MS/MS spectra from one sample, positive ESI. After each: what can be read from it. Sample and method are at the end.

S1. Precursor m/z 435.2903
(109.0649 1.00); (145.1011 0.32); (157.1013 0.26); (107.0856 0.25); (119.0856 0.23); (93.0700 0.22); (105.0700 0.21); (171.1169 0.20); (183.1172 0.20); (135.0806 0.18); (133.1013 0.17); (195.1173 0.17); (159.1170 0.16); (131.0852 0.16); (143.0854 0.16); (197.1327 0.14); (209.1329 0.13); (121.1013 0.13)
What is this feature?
Level 3: related to the [M+H]+ ion of Drospirenone, CC12CCC(=O)C=C1C1CC1C1C2CCC2(C)C1C1CC1C21CCC(=O)O1, with +C5H8 (+68.0626 Da). Formula C29H38O3, [M+H]+. The formula is firmer than the structure. It comes off at 5.0 min.
Fragment ions: 105.0700 C8H9+; 107.0856 C8H11+; 109.0649 C7H9O+; 119.0856 C9H11+; 121.1013 C9H13+; 131.0852 C10H11+; 133.1013 C10H13+; 135.0806 C9H11O+; 143.0854 C11H11+; 145.1011 C11H13+; 157.1013 C12H13+; 159.1170 C12H15+; 171.1169 C13H15+; 195.1173 C15H15+; 197.1327 C15H17+; 209.1329 C16H17+

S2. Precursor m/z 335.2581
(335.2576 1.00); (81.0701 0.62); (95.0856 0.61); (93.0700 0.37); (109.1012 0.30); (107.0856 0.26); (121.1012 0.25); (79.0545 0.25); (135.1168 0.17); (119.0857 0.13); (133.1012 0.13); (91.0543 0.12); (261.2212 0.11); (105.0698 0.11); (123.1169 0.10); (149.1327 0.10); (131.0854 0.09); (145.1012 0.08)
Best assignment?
Ion formula C21H35O3+; adduct and structure open. It comes off at 5.0 min.
Fragment ions: 79.0545 C6H7+; 81.0701 C6H9+; 91.0543 C7H7+; 93.0700 C7H9+; 95.0856 C7H11+; 105.0698 C8H9+; 107.0856 C8H11+; 109.1012 C8H13+; 119.0857 C9H11+; 121.1012 C9H13+; 123.1169 C9H15+; 131.0854 C10H11+; 133.1012 C10H13+; 135.1168 C10H15+; 145.1012 C11H13+; 149.1327 C11H17+; 261.2212 C18H29O+ loss of C3H6O2; 335.2576 C21H35O3+ (precursor)

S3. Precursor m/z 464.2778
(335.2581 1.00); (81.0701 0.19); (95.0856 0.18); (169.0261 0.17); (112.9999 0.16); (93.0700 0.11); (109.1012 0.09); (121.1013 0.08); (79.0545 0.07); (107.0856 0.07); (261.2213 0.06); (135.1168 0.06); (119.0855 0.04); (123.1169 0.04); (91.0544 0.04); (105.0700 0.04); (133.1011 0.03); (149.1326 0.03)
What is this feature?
Ion formula C22H43NO7P+; adduct and structure open. It comes off at 5.0 min.
Fragment ions: 79.0545 C6H7+; 81.0701 C6H9+; 93.0700 C7H9+; 95.0856 C7H11+; 107.0856 C8H11+; 109.1012 C8H13+; 112.9999 CH6O4P+; 121.1013 C9H13+; 135.1168 C10H15+; 169.0261 C4H10O5P+; 261.2213 C18H29O+; 335.2581 C21H35O3+

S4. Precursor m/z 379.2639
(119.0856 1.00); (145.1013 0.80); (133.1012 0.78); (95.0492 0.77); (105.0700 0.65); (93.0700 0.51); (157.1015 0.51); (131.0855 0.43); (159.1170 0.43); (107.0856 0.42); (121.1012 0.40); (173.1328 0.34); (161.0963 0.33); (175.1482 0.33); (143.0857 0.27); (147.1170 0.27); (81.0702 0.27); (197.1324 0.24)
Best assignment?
Ion formula C26H35O2+; adduct and structure open. It comes off at 5.0 min.
Fragment ions: 81.0702 C6H9+; 93.0700 C7H9+; 95.0492 C6H7O+; 105.0700 C8H9+; 107.0856 C8H11+; 119.0856 C9H11+; 121.1012 C9H13+; 131.0855 C10H11+; 133.1012 C10H13+; 143.0857 C11H11+; 145.1013 C11H13+; 147.1170 C11H15+; 157.1015 C12H13+; 159.1170 C12H15+; 161.0963 C11H13O+; 173.1328 C13H17+; 175.1482 C13H19+; 197.1324 C15H17+

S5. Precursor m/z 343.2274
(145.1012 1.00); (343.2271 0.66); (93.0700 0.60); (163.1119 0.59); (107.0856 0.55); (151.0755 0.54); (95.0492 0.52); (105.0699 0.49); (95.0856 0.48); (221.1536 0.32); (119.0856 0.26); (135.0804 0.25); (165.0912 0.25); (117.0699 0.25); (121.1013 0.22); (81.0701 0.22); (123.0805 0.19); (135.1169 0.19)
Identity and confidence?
Ion formula C22H31O3+; adduct and structure open. It comes off at 5.0 min.
Fragment ions: 81.0701 C6H9+; 93.0700 C7H9+; 95.0492 C6H7O+; 95.0856 C7H11+; 105.0699 C8H9+; 107.0856 C8H11+; 117.0699 C9H9+; 119.0856 C9H11+; 121.1013 C9H13+; 123.0805 C8H11O+; 135.0804 C9H11O+; 135.1169 C10H15+; 145.1012 C11H13+; 151.0755 C9H11O2+; 163.1119 C11H15O+; 165.0912 C10H13O2+; 221.1536 C14H21O2+; 343.2271 C22H31O3+ (precursor)

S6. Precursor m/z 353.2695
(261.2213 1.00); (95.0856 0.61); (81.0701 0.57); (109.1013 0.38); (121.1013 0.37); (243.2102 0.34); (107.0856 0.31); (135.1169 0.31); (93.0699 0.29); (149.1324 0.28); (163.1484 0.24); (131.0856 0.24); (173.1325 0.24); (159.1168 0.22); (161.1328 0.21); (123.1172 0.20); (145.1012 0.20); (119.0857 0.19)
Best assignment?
Ion formula C21H37O4+; adduct and structure open. It comes off at 5.0 min.
Fragment ions: 81.0701 C6H9+; 93.0699 C7H9+; 95.0856 C7H11+; 107.0856 C8H11+; 109.1013 C8H13+; 119.0857 C9H11+; 121.1013 C9H13+; 123.1172 C9H15+; 131.0856 C10H11+; 135.1169 C10H15+; 145.1012 C11H13+; 149.1324 C11H17+; 159.1168 C12H15+; 161.1328 C12H17+; 163.1484 C12H19+; 173.1325 C13H17+; 243.2102 C18H27+; 261.2213 C18H29O+ loss of C3H8O3

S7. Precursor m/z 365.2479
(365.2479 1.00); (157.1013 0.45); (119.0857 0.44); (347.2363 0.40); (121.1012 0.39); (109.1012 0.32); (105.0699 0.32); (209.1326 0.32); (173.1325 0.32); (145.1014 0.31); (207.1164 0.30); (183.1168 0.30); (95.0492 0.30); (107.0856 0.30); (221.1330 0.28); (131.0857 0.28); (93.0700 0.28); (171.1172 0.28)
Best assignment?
Ion formula C25H33O2+; adduct and structure open. It comes off at 5.0 min.
Fragment ions: 93.0700 C7H9+; 95.0492 C6H7O+; 105.0699 C8H9+; 107.0856 C8H11+; 109.1012 C8H13+; 119.0857 C9H11+; 121.1012 C9H13+; 131.0857 C10H11+; 145.1014 C11H13+; 157.1013 C12H13+; 171.1172 C13H15+; 173.1325 C13H17+; 183.1168 C14H15+; 207.1164 C16H15+; 209.1326 C16H17+; 221.1330 C17H17+; 347.2363 C25H31O+ loss of H2O; 365.2479 C25H33O2+ (precursor)

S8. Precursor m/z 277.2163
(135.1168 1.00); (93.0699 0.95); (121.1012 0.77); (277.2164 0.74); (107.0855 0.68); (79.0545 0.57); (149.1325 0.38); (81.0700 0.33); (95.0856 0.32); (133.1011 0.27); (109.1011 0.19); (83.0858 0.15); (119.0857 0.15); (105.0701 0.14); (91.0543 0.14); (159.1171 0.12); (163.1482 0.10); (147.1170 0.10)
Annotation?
Ion formula C18H29O2+; adduct and structure open. It comes off at 5.1 min.
Fragment ions: 79.0545 C6H7+; 81.0700 C6H9+; 83.0858 C6H11+; 91.0543 C7H7+; 93.0699 C7H9+; 95.0856 C7H11+; 105.0701 C8H9+; 107.0855 C8H11+; 109.1011 C8H13+; 119.0857 C9H11+; 121.1012 C9H13+; 133.1011 C10H13+; 135.1168 C10H15+; 147.1170 C11H15+; 149.1325 C11H17+; 159.1171 C12H15+; 163.1482 C12H19+; 277.2164 C18H29O2+ (precursor)

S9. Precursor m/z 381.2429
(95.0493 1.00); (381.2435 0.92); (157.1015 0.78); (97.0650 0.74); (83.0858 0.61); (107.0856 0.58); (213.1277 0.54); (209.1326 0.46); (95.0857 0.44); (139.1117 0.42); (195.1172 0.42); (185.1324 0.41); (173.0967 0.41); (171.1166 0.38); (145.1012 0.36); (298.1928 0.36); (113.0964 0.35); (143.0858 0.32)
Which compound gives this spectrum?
Ion formula C25H33O3+; adduct and structure open. It comes off at 5.1 min.
Fragment ions: 83.0858 C6H11+; 95.0493 C6H7O+; 95.0857 C7H11+; 97.0650 C6H9O+; 107.0856 C8H11+; 113.0964 C7H13O+; 139.1117 C9H15O+; 143.0858 C11H11+; 145.1012 C11H13+; 157.1015 C12H13+; 171.1166 C13H15+; 173.0967 C12H13O+; 185.1324 C14H17+; 195.1172 C15H15+; 209.1326 C16H17+; 213.1277 C15H17O+; 298.1928 C20H26O2+•; 381.2435 C25H33O3+ (precursor)

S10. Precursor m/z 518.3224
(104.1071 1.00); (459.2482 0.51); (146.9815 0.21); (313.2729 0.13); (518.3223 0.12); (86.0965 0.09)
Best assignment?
LPC 16:0, C24H50NO7P, [M+Na]+ (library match). The spectrum gives chain length, not branching or attachment site. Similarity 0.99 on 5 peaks. It comes off at 5.1 min.
Fragment ions: 86.0965 C5H12N+; 104.1071 C5H14NO+; 146.9815 C2H5NaO4P+; 313.2729 C19H37O3+; 459.2482 C21H41NaO7P+ loss of C3H9N; 518.3223 C24H50NNaO7P+ (precursor)

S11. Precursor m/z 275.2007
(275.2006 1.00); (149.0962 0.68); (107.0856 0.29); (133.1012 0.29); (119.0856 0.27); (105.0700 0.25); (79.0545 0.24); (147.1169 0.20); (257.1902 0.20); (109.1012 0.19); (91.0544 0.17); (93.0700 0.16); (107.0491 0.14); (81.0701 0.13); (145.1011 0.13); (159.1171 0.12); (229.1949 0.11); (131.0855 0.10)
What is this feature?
Ion formula C18H27O2+; adduct and structure open. It comes off at 5.1 min.
Fragment ions: 79.0545 C6H7+; 81.0701 C6H9+; 91.0544 C7H7+; 93.0700 C7H9+; 105.0700 C8H9+; 107.0491 C7H7O+; 107.0856 C8H11+; 109.1012 C8H13+; 119.0856 C9H11+; 131.0855 C10H11+; 133.1012 C10H13+; 145.1011 C11H13+; 147.1169 C11H15+; 149.0962 C10H13O+; 159.1171 C12H15+; 229.1949 C17H25+ loss of CH2O2; 257.1902 C18H25O+ loss of H2O; 275.2006 C18H27O2+ (precursor)

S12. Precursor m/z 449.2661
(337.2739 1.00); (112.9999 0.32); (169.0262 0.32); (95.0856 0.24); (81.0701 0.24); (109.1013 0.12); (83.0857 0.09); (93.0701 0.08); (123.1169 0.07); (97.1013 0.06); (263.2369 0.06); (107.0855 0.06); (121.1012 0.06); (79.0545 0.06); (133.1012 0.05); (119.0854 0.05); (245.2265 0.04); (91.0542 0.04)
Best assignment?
C22H42O7P+; most likely C22H41O7P as [M+H]+. No structure assigned. It comes off at 5.1 min.
Ranked candidates for C22H41O7P [M+H]+: 44% CCCCCC=CCC=CCCCCCCCC(=O)OCC(O)COP(=O)(O)OC; 5% CCCCCC=CCC=CCCCCCCCC(=O)OC(CO)COP(=O)(O)OC (in silico); 51% none of these
Fragment ions: 79.0545 C6H7+; 81.0701 C6H9+; 83.0857 C6H11+; 93.0701 C7H9+; 95.0856 C7H11+; 97.1013 C7H13+; 107.0855 C8H11+; 109.1013 C8H13+; 112.9999 CH6O4P+; 119.0854 C9H11+; 121.1012 C9H13+; 123.1169 C9H15+; 133.1012 C10H13+; 169.0262 C4H10O5P+; 245.2265 C18H29+; 263.2369 C18H31O+; 337.2739 C21H37O3+

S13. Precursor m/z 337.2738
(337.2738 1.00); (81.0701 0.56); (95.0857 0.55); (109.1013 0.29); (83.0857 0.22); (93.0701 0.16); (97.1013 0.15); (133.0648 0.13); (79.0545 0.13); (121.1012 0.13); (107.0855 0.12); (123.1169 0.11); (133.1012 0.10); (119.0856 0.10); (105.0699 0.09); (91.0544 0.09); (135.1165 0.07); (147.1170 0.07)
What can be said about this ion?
Ion formula C21H37O3+; adduct and structure open. It comes off at 5.2 min.
Fragment ions: 79.0545 C6H7+; 81.0701 C6H9+; 83.0857 C6H11+; 91.0544 C7H7+; 93.0701 C7H9+; 95.0857 C7H11+; 97.1013 C7H13+; 105.0699 C8H9+; 107.0855 C8H11+; 109.1013 C8H13+; 119.0856 C9H11+; 121.1012 C9H13+; 123.1169 C9H15+; 133.0648 C9H9O+; 133.1012 C10H13+; 135.1165 C10H15+; 147.1170 C11H15+; 337.2738 C21H37O3+ (precursor)

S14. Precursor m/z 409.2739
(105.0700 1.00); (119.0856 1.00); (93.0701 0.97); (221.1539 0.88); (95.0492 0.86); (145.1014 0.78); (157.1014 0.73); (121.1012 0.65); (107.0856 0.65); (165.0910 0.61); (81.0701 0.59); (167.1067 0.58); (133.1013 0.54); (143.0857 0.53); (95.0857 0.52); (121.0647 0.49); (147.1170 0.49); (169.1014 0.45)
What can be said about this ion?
C27H37O3+; most likely C27H36O3 as [M+H]+. No structure assigned. It comes off at 5.2 min.
Ranked candidates for C27H36O3 [M+H]+: 23% Apo-10'-violaxanthal, CC(C=CC=O)=CC=CC=C(C)C=CC=C(C)C=CC12OC1(C)CC(O)CC2(C)C; 5% CC(C=CC=O)=CC=CC=C(C)C=CC=C(C)C1C=C2C(C)(C)CC(O)CC2(C)O1 (in silico); 3% CC(=O)CCCC(C)(C)C(=O)C=CC(C)=CC=CC(C)=CC=CC=C(C)C=CC=O; 69% none of these
Fragment ions: 81.0701 C6H9+; 93.0701 C7H9+; 95.0492 C6H7O+; 95.0857 C7H11+; 105.0700 C8H9+; 107.0856 C8H11+; 119.0856 C9H11+; 121.0647 C8H9O+; 121.1012 C9H13+; 133.1013 C10H13+; 143.0857 C11H11+; 145.1014 C11H13+; 147.1170 C11H15+; 157.1014 C12H13+; 165.0910 C10H13O2+; 167.1067 C10H15O2+; 169.1014 C13H13+; 221.1539 C14H21O2+

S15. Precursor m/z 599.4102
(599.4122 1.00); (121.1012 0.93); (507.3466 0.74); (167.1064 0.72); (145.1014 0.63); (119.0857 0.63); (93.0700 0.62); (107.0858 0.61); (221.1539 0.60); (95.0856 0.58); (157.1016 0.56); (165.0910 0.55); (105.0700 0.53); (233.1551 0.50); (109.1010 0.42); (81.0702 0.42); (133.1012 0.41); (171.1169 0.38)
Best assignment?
Ion formula C40H55O4+; adduct and structure open. Class: Prenol lipids. It comes off at 5.2 min.
Fragment ions: 81.0702 C6H9+; 93.0700 C7H9+; 95.0856 C7H11+; 105.0700 C8H9+; 107.0858 C8H11+; 109.1010 C8H13+; 119.0857 C9H11+; 121.1012 C9H13+; 133.1012 C10H13+; 145.1014 C11H13+; 157.1016 C12H13+; 165.0910 C10H13O2+; 167.1064 C10H15O2+; 171.1169 C13H15+; 221.1539 C14H21O2+; 507.3466 C33H47O4+ loss of C7H8; 599.4122 C40H55O4+ (precursor)

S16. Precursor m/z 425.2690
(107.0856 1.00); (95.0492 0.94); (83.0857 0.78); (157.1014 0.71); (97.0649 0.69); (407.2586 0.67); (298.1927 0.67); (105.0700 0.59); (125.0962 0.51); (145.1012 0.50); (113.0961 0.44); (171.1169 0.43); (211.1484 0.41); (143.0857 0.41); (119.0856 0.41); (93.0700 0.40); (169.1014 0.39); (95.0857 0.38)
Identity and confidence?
Ion formula C27H37O4+; adduct and structure open. It comes off at 5.2 min.
Fragment ions: 83.0857 C6H11+; 93.0700 C7H9+; 95.0492 C6H7O+; 95.0857 C7H11+; 97.0649 C6H9O+; 105.0700 C8H9+; 107.0856 C8H11+; 113.0961 C7H13O+; 119.0856 C9H11+; 125.0962 C8H13O+; 143.0857 C11H11+; 145.1012 C11H13+; 157.1014 C12H13+; 169.1014 C13H13+; 171.1169 C13H15+; 211.1484 C16H19+; 298.1927 C20H26O2+•; 407.2586 C27H35O3+ loss of H2O

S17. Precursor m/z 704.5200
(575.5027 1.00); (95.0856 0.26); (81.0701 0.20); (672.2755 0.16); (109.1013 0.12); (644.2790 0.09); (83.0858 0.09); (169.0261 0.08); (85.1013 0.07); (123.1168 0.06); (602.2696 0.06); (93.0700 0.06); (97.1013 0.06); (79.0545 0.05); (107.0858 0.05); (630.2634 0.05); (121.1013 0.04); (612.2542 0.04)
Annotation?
Tentative composition C38H75NO8P+. It comes off at 5.2 min.
Fragment ions: 79.0545 C6H7+; 81.0701 C6H9+; 83.0858 C6H11+; 85.1013 C6H13+; 93.0700 C7H9+; 95.0856 C7H11+; 97.1013 C7H13+; 107.0858 C8H11+; 109.1013 C8H13+; 121.1013 C9H13+; 123.1168 C9H15+; 169.0261 C4H10O5P+; 575.5027 C37H67O4+

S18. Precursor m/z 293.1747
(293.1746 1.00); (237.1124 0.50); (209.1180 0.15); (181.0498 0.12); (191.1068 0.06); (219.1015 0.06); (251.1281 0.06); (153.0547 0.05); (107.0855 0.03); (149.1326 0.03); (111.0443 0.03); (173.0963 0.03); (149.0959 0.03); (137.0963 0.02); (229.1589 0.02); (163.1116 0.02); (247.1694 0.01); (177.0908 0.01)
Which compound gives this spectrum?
C17H25O4+; most likely C17H24O4 as [M+H]+. No structure assigned. It comes off at 5.3 min.
Fragment ions: 107.0855 C8H11+; 111.0443 C6H7O2+; 149.0959 C10H13O+; 149.1326 C11H17+; 153.0547 C8H9O3+; 173.0963 C12H13O+; 181.0498 C9H9O4+; 191.1068 C12H15O2+; 209.1180 C12H17O3+ loss of C5H8O; 219.1015 C13H15O3+ loss of C4H10O; 237.1124 C13H17O4+ loss of C4H8; 251.1281 C14H19O4+ loss of C3H6; 293.1746 C17H25O4+ (precursor)

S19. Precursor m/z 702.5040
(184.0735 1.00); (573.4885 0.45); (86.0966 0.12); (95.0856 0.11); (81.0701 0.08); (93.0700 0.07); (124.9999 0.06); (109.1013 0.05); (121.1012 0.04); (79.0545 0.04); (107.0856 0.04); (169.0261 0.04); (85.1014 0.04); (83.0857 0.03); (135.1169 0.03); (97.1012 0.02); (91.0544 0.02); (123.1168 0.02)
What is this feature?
Lipid: PC 30:2 (C38H72NO8P, [M+H]+). It comes off at 5.3 min.
Fragment ions: 79.0545 C6H7+; 81.0701 C6H9+; 86.0966 C5H12N+; 93.0700 C7H9+; 95.0856 C7H11+; 107.0856 C8H11+; 109.1013 C8H13+; 121.1012 C9H13+; 124.9999 C2H6O4P+; 169.0261 C4H10O5P+; 184.0735 C5H15NO4P+; 573.4885 C37H65O4+

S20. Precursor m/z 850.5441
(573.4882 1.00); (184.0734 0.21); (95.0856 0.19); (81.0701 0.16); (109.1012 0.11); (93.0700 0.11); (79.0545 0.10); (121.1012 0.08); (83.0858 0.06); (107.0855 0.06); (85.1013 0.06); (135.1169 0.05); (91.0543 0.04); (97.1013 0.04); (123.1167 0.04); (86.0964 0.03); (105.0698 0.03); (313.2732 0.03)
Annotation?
Ion formula C43H81NO13P+; adduct and structure open. It comes off at 5.4 min.
Fragment ions: 79.0545 C6H7+; 81.0701 C6H9+; 83.0858 C6H11+; 85.1013 C6H13+; 91.0543 C7H7+; 93.0700 C7H9+; 95.0856 C7H11+; 97.1013 C7H13+; 107.0855 C8H11+; 109.1012 C8H13+; 121.1012 C9H13+; 135.1169 C10H15+; 184.0734 C5H15NO4P+; 573.4882 C37H65O4+

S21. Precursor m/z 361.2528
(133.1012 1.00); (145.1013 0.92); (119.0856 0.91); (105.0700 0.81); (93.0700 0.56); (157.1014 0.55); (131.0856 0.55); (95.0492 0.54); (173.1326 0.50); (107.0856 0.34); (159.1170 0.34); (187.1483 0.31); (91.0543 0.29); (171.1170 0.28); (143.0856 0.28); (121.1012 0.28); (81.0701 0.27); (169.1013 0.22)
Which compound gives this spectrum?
Ion C21H38KO2+; neutral C21H38O2, RDBE 3; structure open. It comes off at 5.4 min.
Fragment ions: 81.0701 C6H9+; 91.0543 C7H7+; 93.0700 C7H9+; 95.0492 C6H7O+; 105.0700 C8H9+; 107.0856 C8H11+; 119.0856 C9H11+; 121.1012 C9H13+; 131.0856 C10H11+; 133.1012 C10H13+; 145.1013 C11H13+; 159.1170 C12H15+; 173.1326 C13H17+; 187.1483 C14H19+

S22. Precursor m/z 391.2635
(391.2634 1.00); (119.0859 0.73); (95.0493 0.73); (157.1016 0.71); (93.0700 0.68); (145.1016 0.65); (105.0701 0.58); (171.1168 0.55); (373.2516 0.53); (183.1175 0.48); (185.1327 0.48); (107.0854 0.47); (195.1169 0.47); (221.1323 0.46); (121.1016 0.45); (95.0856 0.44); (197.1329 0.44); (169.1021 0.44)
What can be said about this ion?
Tentative composition C27H35O2+. It comes off at 5.4 min.
Fragment ions: 93.0700 C7H9+; 95.0493 C6H7O+; 95.0856 C7H11+; 105.0701 C8H9+; 107.0854 C8H11+; 119.0859 C9H11+; 121.1016 C9H13+; 145.1016 C11H13+; 157.1016 C12H13+; 169.1021 C13H13+; 171.1168 C13H15+; 183.1175 C14H15+; 185.1327 C14H17+; 195.1169 C15H15+; 197.1329 C15H17+; 221.1323 C17H17+; 373.2516 C27H33O+ loss of H2O; 391.2634 C27H35O2+ (precursor)

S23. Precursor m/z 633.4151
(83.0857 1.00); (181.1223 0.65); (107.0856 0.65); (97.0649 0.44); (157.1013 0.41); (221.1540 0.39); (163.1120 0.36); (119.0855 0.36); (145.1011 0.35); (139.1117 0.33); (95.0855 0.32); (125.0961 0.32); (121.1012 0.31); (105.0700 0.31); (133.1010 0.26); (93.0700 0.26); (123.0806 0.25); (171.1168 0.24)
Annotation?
Ion formula C40H57O6+; adduct and structure open. It comes off at 5.4 min.
Fragment ions: 83.0857 C6H11+; 93.0700 C7H9+; 95.0855 C7H11+; 97.0649 C6H9O+; 105.0700 C8H9+; 107.0856 C8H11+; 119.0855 C9H11+; 121.1012 C9H13+; 123.0806 C8H11O+; 125.0961 C8H13O+; 133.1010 C10H13+; 139.1117 C9H15O+; 145.1011 C11H13+; 157.1013 C12H13+; 163.1120 C11H15O+; 171.1168 C13H15+; 181.1223 C11H17O2+; 221.1540 C14H21O2+

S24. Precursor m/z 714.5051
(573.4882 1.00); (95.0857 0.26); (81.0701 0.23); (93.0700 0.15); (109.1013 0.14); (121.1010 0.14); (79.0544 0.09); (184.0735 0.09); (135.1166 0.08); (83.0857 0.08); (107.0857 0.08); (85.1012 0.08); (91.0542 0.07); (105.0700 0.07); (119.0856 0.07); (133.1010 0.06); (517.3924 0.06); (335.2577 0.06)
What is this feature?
Ion formula C39H73NO8P+; adduct and structure open. Class: Glycerophospholipids. It comes off at 5.4 min.
Fragment ions: 79.0544 C6H7+; 81.0701 C6H9+; 83.0857 C6H11+; 85.1012 C6H13+; 91.0542 C7H7+; 93.0700 C7H9+; 95.0857 C7H11+; 105.0700 C8H9+; 107.0857 C8H11+; 109.1013 C8H13+; 119.0856 C9H11+; 121.1010 C9H13+; 133.1010 C10H13+; 135.1166 C10H15+; 184.0735 C5H15NO4P+; 335.2577 C21H35O3+; 573.4882 C37H65O4+

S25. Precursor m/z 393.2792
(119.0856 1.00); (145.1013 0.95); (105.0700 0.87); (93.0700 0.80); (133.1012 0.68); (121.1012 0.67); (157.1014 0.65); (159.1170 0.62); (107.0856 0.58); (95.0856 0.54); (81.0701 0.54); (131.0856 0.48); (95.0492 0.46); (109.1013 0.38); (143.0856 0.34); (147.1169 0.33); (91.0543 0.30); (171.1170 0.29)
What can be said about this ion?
C27H37O2+; most likely C27H36O2 as [M+H]+. No structure assigned. Class: Prenol lipids. It comes off at 5.5 min.
Ranked candidates for C27H36O2 [M+H]+: 37% 3-hydroxy-10'-apo-alpha-carotenal, CC(C=CC=O)=CC=CC=C(C)C=CC=C(C)C=CC1C(C)=CC(O)CC1(C)C; 63% none of these
Fragment ions: 81.0701 C6H9+; 91.0543 C7H7+; 93.0700 C7H9+; 95.0492 C6H7O+; 95.0856 C7H11+; 105.0700 C8H9+; 107.0856 C8H11+; 109.1013 C8H13+; 119.0856 C9H11+; 121.1012 C9H13+; 131.0856 C10H11+; 133.1012 C10H13+; 143.0856 C11H11+; 145.1013 C11H13+; 147.1169 C11H15+; 157.1014 C12H13+; 159.1170 C12H15+; 171.1170 C13H15+

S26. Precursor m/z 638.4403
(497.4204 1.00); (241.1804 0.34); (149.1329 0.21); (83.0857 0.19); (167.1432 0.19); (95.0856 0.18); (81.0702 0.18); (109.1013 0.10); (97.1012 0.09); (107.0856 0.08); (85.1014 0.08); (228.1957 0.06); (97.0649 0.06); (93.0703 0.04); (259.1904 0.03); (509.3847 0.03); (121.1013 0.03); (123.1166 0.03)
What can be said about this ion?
Ion formula C32H65NO9P+; adduct and structure open. It comes off at 5.6 min.
Fragment ions: 81.0702 C6H9+; 83.0857 C6H11+; 85.1014 C6H13+; 95.0856 C7H11+; 97.0649 C6H9O+; 97.1012 C7H13+; 107.0856 C8H11+; 109.1013 C8H13+; 149.1329 C11H17+; 167.1432 C11H19O+; 228.1957 C13H26NO2+; 241.1804 C14H25O3+; 497.4204 C30H57O5+

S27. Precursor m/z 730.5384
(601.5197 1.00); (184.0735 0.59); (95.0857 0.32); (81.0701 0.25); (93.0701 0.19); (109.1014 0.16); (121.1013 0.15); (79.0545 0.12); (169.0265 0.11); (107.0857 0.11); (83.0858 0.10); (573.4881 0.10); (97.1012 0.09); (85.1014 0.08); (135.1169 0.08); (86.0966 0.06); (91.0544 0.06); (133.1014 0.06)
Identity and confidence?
Ion formula C40H77NO8P+; adduct and structure open. It comes off at 5.6 min.
Fragment ions: 79.0545 C6H7+; 81.0701 C6H9+; 83.0858 C6H11+; 85.1014 C6H13+; 86.0966 C5H12N+; 91.0544 C7H7+; 93.0701 C7H9+; 95.0857 C7H11+; 97.1012 C7H13+; 107.0857 C8H11+; 109.1014 C8H13+; 121.1013 C9H13+; 133.1014 C10H13+; 135.1169 C10H15+; 169.0265 C4H10O5P+; 184.0735 C5H15NO4P+; 573.4881 C37H65O4+; 601.5197 C39H69O4+

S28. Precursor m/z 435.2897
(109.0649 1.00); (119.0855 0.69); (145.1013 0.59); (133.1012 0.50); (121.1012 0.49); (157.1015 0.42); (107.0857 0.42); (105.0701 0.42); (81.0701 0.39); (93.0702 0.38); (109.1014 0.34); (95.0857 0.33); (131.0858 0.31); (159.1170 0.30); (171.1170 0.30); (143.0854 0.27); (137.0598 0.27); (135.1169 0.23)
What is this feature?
Ion formula C29H39O3+; adduct and structure open. It comes off at 5.6 min.
Fragment ions: 81.0701 C6H9+; 93.0702 C7H9+; 95.0857 C7H11+; 105.0701 C8H9+; 107.0857 C8H11+; 109.0649 C7H9O+; 109.1014 C8H13+; 119.0855 C9H11+; 121.1012 C9H13+; 131.0858 C10H11+; 133.1012 C10H13+; 135.1169 C10H15+; 137.0598 C8H9O2+; 143.0854 C11H11+; 145.1013 C11H13+; 157.1015 C12H13+; 159.1170 C12H15+; 171.1170 C13H15+

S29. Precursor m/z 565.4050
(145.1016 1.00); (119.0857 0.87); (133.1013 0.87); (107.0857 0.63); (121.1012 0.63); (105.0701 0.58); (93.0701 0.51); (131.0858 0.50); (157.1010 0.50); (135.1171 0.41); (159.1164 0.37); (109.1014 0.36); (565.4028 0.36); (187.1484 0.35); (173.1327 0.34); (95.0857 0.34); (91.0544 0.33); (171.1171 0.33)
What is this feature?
Ion formula C40H53O2+; adduct and structure open. It comes off at 5.6 min.
Fragment ions: 91.0544 C7H7+; 93.0701 C7H9+; 95.0857 C7H11+; 105.0701 C8H9+; 107.0857 C8H11+; 109.1014 C8H13+; 119.0857 C9H11+; 121.1012 C9H13+; 131.0858 C10H11+; 133.1013 C10H13+; 135.1171 C10H15+; 145.1016 C11H13+; 157.1010 C12H13+; 159.1164 C12H15+; 171.1171 C13H15+; 173.1327 C13H17+; 187.1484 C14H19+; 565.4028 C40H53O2+ (precursor)

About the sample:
Organism or sample type: Cucumis melo (melon)
Acquired on: Q Exactive
Study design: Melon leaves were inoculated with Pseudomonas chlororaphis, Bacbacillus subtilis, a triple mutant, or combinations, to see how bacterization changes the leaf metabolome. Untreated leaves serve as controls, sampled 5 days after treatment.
Sample metadata: treatment: co-inoculation Pseudomonas chlororaphis 1606 + Bacillus subtilis triple mutant; time: 5 days; material: leaves
Title: bacterized leaves
